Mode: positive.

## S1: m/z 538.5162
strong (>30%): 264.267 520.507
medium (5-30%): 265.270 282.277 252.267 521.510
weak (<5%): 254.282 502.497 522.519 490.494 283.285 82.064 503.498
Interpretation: Cer 18:1;O2/16:0, C34H67NO3, [M+H]+; ceramide by its class-specific fragments. Observed at 528 s.
Peaks: 520.507 C34H66NO2+ loss of H2O | 502.497 C34H64NO+ loss of 2 H2O | 282.277 C18H36NO+ | 264.267 C18H34N+ | 254.282 C17H36N+ | 252.267 C17H34N+

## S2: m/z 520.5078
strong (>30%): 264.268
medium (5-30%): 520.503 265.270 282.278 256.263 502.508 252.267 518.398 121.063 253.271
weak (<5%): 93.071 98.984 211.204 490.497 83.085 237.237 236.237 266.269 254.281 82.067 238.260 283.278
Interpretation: The ion is C34H66NO2+. Class: Sphingolipids. Estimated probability 1.00. Observed at 532 s.
Peaks: 520.503 C34H66NO2+ precursor | 282.278 C18H36NO+ | 264.268 C18H34N+ | 256.263 C16H34NO+ | 252.267 C17H34N+ | 211.204 C14H27O+ | 93.071 C7H9+

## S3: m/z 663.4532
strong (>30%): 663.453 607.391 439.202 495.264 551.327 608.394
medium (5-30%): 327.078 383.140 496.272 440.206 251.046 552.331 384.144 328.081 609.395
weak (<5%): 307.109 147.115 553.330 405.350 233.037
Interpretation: [M+H]+ of Tris(2,4-di-tert-butylphenyl)phosphate (C42H63O4P); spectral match. CC(C)(C)c1ccc(OP(=O)(Oc2ccc(C(C)(C)C)cc2C(C)(C)C)Oc2ccc(C(C)(C)C)cc2C(C)(C)C)c(C(C)(C)C)c1. Belongs to Organic acids and derivatives > Organic phosphoric acids and derivatives. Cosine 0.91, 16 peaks. Observed at 554 s.
Peaks: 663.453 C42H64O4P+ precursor | 607.391 C38H56O4P+ loss of C4H8 | 551.327 C34H48O4P+ | 496.272 C30H41O4P+• | 495.264 C30H40O4P+ | 439.202 C26H32O4P+ | 383.140 C22H24O4P+

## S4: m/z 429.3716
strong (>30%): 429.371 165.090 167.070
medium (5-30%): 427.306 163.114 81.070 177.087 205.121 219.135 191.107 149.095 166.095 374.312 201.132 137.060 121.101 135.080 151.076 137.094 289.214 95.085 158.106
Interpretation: The ion is C29H49O2+. Estimated probability 0.96. Observed at 600 s.
Peaks: 429.371 C29H49O2+ precursor | 289.214 C19H29O2+ | 205.121 C13H17O2+ | 191.107 C12H15O2+ | 165.090 C10H13O2+ | 151.076 C9H11O2+ | 149.095 C10H13O+ | 137.060 C8H9O2+ | 135.080 C9H11O+ | 121.101 C9H13+ | 95.085 C7H11+ | 81.070 C6H9+

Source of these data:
Source: Homo sapiens
MS platform: maXis
Study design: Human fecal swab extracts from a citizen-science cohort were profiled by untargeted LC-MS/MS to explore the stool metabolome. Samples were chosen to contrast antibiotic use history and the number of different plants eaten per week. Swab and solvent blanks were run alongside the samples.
Extract: 90% ethanol
Material: feces (swab extract)
Study: AMG 500 09202016
